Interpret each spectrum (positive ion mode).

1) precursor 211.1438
(70.0655, 54) (C4H8N+); (84.0808, 80) (C5H10N+); (86.0965, 74) (C5H12N+); (87.0442, 52) (C4H7O2+); (148.1120, 999) (C10H14N+ (CH5NO2 lost)); (167.0701, 58); (175.1230, 953) (C11H15N2+ (2 H2O lost)); (176.1264, 69); (194.1176, 52) (C11H16NO2+ (NH3 lost)); (211.1435, 148) (C11H19N2O2+ (precursor))
Assignment: Composition C11H19N2O2+; not identified further. Confidence 0.99. tR 46 s.

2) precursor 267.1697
(72.0810, 681) (C4H10N+); (74.0602, 477) (C3H8NO+); (112.0869, 275); (137.0596, 528) (C8H9O2+); (166.0863, 270) (C9H12NO2+); (179.0702, 227) (C10H11O3+ (C4H12N2 lost)); (193.0171, 527); (211.0277, 469); (250.1435, 999) (C14H20NO3+ (NH3 lost)); (267.1693, 700) (C14H23N2O3+ (precursor))
Assignment: Likely formula C14H22N2O3 ([M+H]+, ion C14H23N2O3+). Confidence 0.98. tR 51 s.
Possible structures for C14H22N2O3 [M+H]+ (probability): COc1cc(CCC(=O)NCCCCN)ccc1O (0.46); COc1ccc(CCC(=O)NCCCCN)cc1O (in silico) (0.04); other (0.50)

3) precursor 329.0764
(70.0654, 82); (72.0812, 39); (84.0809, 77); (86.0966, 105); (293.0561, 223) (C16H9N2O4+ (2 H2O lost)); (311.0659, 999) (C16H11N2O5+ (H2O lost)); (311.0989, 46); (312.0680, 98); (329.0758, 289) (C16H13N2O6+ (precursor))
Assignment: Likely formula C16H12N2O6 ([M+H]+, ion C16H13N2O6+). Confidence 0.92. tR 53 s.
Possible structures for C16H12N2O6 [M+H]+ (probability): Actinocin, Cc1c2oc3c(C)ccc(C(=O)O)c3nc-2c(C(=O)O)c(N)c1=O (0.21); O=C(O)c1cc(N=CC=Nc2ccc(O)c(C(=O)O)c2)ccc1O (0.11); O=C(O)c1cccc(N=CC=Nc2cccc(C(=O)O)c2O)c1O (0.07); O=C(O)c1cc(C=NN=Cc2ccc(O)c(C(=O)O)c2)ccc1O (0.06); other (0.55)

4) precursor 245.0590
(72.0810, 291) (C4H10N+); (84.0809, 158) (C5H10N+); (86.0966, 203); (89.1072, 81); (100.0754, 69) (C5H10NO+); (114.0369, 68) (C5H8NS+); (128.1069, 120); (142.0321, 999) (C6H8NOS+); (170.0271, 289) (C7H8NO2S+ (C2H5NO2 lost)); (245.0594, 78) (C9H13N2O4S+ (precursor))
Assignment: Likely formula C9H12N2O4S ([M+H]+, ion C9H13N2O4S+). Confidence 0.87. tR 49 s.
Possible structures for C9H12N2O4S [M+H]+ (probability): O=C(O)CNC(=O)C1CSC2CCC(=O)N21 (in silico) (0.15); other (0.85)

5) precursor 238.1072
(89.0598, 118) (C4H9O2+); (132.0807, 465) (C9H10N+); (133.0856, 74); (135.0802, 42) (C9H11O+); (163.1230, 70); (192.0658, 70) (C10H10NO3+ (C2H6O lost)); (192.1018, 999) (C11H14NO2+ (CH2O2 lost)); (193.1056, 47); (197.0669, 67); (238.1071, 55) (C12H16NO4+ (precursor))
Assignment: Likely formula C12H15NO4 ([M+H]+, ion C12H16NO4+). Likely class: Carboxylic acids and derivatives. Confidence 0.97. tR 46 s.
Possible structures for C12H15NO4 [M+H]+ (probability): 2-[(2-methoxyacetyl)amino]-3-phenylpropanoic acid, COCC(=O)NC(Cc1ccccc1)C(=O)O (0.30); 2-(2-carboxyethylamino)-3-phenylpropanoic acid, O=C(O)CCNC(Cc1ccccc1)C(=O)O (in silico) (0.03); other (0.67)

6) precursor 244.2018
(72.0810, 999) (C4H10N+); (84.0809, 135) (C5H10N+); (86.0964, 506) (C5H12N+); (89.1073, 462) (C4H13N2+); (128.1070, 463) (C7H14NO+); (142.0321, 251); (156.1020, 92) (C8H14NO2+ (C4H12N2 lost)); (170.0267, 87); (227.1751, 76) (C12H23N2O2+ (NH3 lost)); (244.2017, 591) (C12H26N3O2+ (precursor))
Assignment: Likely formula C12H25N3O2 ([M+H]+, ion C12H26N3O2+). Likely class: Carboxylic acids and derivatives. Confidence 0.98. tR 52 s.
Possible structures for C12H25N3O2 [M+H]+ (probability): CC(=O)NC(CC(C)C)C(=O)NCCCCN (in silico) (0.12); CCC(C)C(NC(C)=O)C(=O)NCCCCN (in silico) (0.06); other (0.82)

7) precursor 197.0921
(72.0809, 161) (C4H10N+); (84.0809, 478) (C5H10N+); (134.0963, 541); (136.0759, 999) (C8H10NO+ (CH3NO2 lost)); (140.0454, 254); (151.0866, 111) (C8H11N2O+ (CH2O2 lost)); (154.0859, 265) (C8H12NO2+ (HNCO lost)); (174.9857, 175); (179.1185, 103); (197.0917, 201) (C9H13N2O3+ (precursor))
Assignment: Composition C9H13N2O3+; not identified further. Confidence 0.98. tR 53 s.

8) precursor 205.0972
(118.0651, 86) (C8H8N+ (C3H5NO2 lost)); (132.0807, 42) (C9H10N+ (C2H3NO2 lost)); (144.0808, 131) (C10H10N+ (CH3NO2 lost)); (146.0600, 842) (C9H8NO+ (C2H5NO lost)); (147.0634, 39); (159.0918, 94) (C10H11N2+ (CH2O2 lost)); (170.0600, 43) (C11H8NO+ (H2O + NH3 lost)); (188.0706, 999) (C11H10NO2+ (NH3 lost)); (189.0740, 63)
Assignment: Neutral formula C11H12N2O2 ([M+H]+); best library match Tryptophan, SMILES OC(=O)C(N)Cc1c[nH]c2ccccc12. Alternative with the same formula: O=C(O)CNCc1c[nH]c2ccccc12. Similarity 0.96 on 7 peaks. tR 48 s.

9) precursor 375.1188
(86.0964, 679) (C5H12N+); (102.0551, 384) (C4H8NO2+); (132.1019, 304); (181.0608, 269) (C8H9N2O3+); (187.1442, 544); (216.0984, 268); (294.0750, 359); (311.1020, 999) (C17H15N2O4+ (CH2O2 + H2O lost)); (329.1127, 808) (C17H17N2O5+ (CH2O2 lost)); (340.0807, 360) (C18H14NO6+ (H2O + NH3 lost))
Assignment: Tentative composition C18H19N2O7+. Confidence 0.76. tR 47 s.

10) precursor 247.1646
(70.0655, 449) (C4H8N+); (72.0812, 162) (C4H10N+); (84.0808, 236) (C5H10N+); (86.0965, 999) (C5H12N+); (112.0869, 173); (116.0705, 269) (C5H10NO2+); (120.0809, 229) (C8H10N+); (129.1021, 95) (C6H13N2O+); (134.0811, 699) (C5H12NO3+); (144.0281, 147)
Assignment: Likely formula C11H22N2O4 ([M+H]+, ion C11H23N2O4+). Confidence 0.95. tR 51 s.

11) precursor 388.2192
(72.0811, 308) (C4H10N+); (84.0809, 307) (C5H10N+); (86.0965, 373) (C5H12N+); (132.1019, 358) (C6H14NO2+); (141.0658, 260) (C6H9N2O2+); (169.0607, 351) (C7H9N2O3+); (186.0872, 999) (C7H12N3O3+); (203.1396, 333) (C9H19N2O3+); (212.1036, 273) (C9H14N3O3+); (257.1247, 313) (C10H17N4O4+)
Assignment: Likely formula C16H29N5O6 ([M+H]+, ion C16H30N5O6+). Confidence 0.97. tR 50 s.

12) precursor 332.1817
(72.0811, 575) (C4H10N+); (86.0965, 979) (C5H12N+); (127.0864, 125) (C6H11N2O+); (132.1021, 136) (C6H14NO2+); (149.0598, 152) (C9H9O2+); (173.0924, 143) (C7H13N2O3+); (185.1648, 330) (C10H21N2O+); (187.1078, 999) (C8H15N2O3+); (199.1807, 165) (C11H23N2O+); (215.1027, 181) (C9H15N2O4+)
Assignment: Likely formula C14H25N3O6 ([M+H]+, ion C14H26N3O6+). Confidence 0.97. tR 50 s.

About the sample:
Species: Homo sapiens
Mass spectrometer: Q Exactive
Preparation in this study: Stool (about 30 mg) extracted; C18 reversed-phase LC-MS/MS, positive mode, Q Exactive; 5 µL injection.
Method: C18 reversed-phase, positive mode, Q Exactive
Clinical group: inflammatory bowel disease
Material: feces
Title: SEED - Hyperbaric
Keywords: stool
Accession: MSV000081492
